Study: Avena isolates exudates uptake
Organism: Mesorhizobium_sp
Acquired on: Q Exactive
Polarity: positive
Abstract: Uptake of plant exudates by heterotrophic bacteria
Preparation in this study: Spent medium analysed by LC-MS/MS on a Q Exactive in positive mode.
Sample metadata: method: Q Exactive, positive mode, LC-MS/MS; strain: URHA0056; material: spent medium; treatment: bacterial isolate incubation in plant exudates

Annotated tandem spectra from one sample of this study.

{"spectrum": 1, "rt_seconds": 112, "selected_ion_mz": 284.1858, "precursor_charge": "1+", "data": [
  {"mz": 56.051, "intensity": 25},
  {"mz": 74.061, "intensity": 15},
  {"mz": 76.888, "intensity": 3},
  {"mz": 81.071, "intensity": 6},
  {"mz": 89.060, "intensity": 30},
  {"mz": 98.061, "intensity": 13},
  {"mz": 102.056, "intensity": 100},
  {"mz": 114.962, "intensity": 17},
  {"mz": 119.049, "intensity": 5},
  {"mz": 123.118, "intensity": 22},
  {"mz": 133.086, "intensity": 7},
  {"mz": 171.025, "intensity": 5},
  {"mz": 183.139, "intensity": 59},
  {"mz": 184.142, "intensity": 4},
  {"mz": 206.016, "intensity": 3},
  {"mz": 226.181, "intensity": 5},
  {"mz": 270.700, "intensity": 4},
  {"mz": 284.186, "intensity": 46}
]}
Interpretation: Level 3: C15H25NO4 | [M+H]+ | C(=O)(CCCCCCCC)CC(=O)NC1CCOC1=O or isomer.
Peaks:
  56.051 C3H6N+
  74.061 C3H8NO+
  81.071 C6H9+
  98.061 C5H8NO+
  102.056 C4H8NO2+
  123.118 C9H15+
  183.139 C11H19O2+
  226.181 C13H24NO2+ loss of C2H2O2
  284.186 C15H26NO4+ (precursor)

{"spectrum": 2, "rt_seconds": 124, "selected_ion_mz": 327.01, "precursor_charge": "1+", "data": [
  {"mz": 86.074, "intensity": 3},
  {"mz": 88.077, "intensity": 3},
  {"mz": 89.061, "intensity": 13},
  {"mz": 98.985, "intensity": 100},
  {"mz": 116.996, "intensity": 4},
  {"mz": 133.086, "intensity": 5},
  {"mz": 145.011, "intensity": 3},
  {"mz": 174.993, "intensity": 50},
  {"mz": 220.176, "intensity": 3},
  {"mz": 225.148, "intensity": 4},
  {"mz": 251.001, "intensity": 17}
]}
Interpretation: Putatively Tris(1-chloro-2-propyl)phosphate (C9H18Cl3O4P, [M+H]+): CC(CCl)OP(=O)(OC(C)CCl)OC(C)CCl. Class: Organic phosphoric acids and derivatives.

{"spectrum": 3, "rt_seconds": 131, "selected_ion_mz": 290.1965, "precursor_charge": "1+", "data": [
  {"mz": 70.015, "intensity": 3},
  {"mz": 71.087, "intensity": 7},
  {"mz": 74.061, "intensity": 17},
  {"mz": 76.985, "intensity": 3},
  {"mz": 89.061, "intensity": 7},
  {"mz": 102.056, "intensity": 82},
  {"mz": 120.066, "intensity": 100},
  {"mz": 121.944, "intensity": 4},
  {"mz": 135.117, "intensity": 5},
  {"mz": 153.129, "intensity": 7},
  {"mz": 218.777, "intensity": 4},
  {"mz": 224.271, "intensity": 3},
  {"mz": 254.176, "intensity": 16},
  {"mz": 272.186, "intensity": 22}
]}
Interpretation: C14H27NO5, [M+H]+: 3-hydroxydecanoyl homoserine or an isomer (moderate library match). CCCCCCCC(O)CC(=O)NC(CCO)C(=O)O Could also be 3-hydroxydecanoyl threonine (CCCCCCCC(O)CC(=O)NC(C(=O)O)C(C)O).
Peaks:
  74.061 C3H8NO+
  102.056 C4H8NO2+
  120.066 C4H10NO3+
  135.117 C10H15+
  153.129 C10H17O+
  254.176 C14H24NO3+ loss of 2 H2O
  272.186 C14H26NO4+ loss of H2O

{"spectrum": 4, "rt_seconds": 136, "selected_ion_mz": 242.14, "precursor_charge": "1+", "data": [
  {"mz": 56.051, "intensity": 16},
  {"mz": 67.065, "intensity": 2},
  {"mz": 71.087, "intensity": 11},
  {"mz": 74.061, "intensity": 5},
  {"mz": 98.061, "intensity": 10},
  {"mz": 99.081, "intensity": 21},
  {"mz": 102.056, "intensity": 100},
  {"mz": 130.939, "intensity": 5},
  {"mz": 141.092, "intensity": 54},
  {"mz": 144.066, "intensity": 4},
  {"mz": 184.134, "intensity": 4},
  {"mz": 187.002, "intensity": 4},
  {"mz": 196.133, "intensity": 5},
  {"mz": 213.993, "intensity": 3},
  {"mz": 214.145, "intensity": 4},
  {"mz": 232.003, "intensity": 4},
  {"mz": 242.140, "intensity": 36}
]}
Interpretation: [M+H]+ of 3-oxo-C8-homoserine lactone (C12H19NO4); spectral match. O1CCC(NC(=O)CC(=O)CCCCC)C1=O. (Carboxylic acids and derivatives).
Peaks:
  56.051 C3H6N+
  71.087 C5H11+ from *CCCCC
  74.061 C3H8NO+
  98.061 C5H8NO+
  99.081 C6H11O+ from *C(=O)CCCCC
  102.056 C4H8NO2+ from *NC1CCOC1=O
  141.092 C8H13O2+ from *C(=O)CC(=O)CCCCC
  184.134 C10H18NO2+ loss of C2H2O2
  196.133 C11H18NO2+ loss of CH2O2
  214.145 C11H20NO3+ loss of CO
  242.140 C12H20NO4+ (precursor)

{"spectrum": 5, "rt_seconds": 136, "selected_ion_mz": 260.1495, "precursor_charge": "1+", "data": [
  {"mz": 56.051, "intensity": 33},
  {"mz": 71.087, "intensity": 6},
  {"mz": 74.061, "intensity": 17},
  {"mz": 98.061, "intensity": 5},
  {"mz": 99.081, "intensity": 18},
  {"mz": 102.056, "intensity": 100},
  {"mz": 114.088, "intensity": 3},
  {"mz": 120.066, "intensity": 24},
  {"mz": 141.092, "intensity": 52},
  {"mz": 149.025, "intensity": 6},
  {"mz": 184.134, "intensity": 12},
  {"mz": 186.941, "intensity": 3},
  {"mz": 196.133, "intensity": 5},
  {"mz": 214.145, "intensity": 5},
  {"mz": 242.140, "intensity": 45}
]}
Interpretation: (3-oxooctanoyl)homoserine, C12H21NO5, [M+H]+, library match (level 2). SMILES CCCCCC(=O)CC(=O)NC(CCO)C(=O)O.
Peaks:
  56.051 C3H6N+
  71.087 C5H11+ from *CCCCC
  74.061 C3H8NO+
  98.061 C5H8NO+
  99.081 C6H11O+ from *C(=O)CCCCC
  102.056 C4H8NO2+
  120.066 C4H10NO3+ from *NC(CCO)C(=O)O
  141.092 C8H13O2+ from *C(=O)CC(=O)CCCCC
  184.134 C10H18NO2+ loss of C2H4O3
  214.145 C11H20NO3+ loss of CH2O2
  242.140 C12H20NO4+ loss of H2O
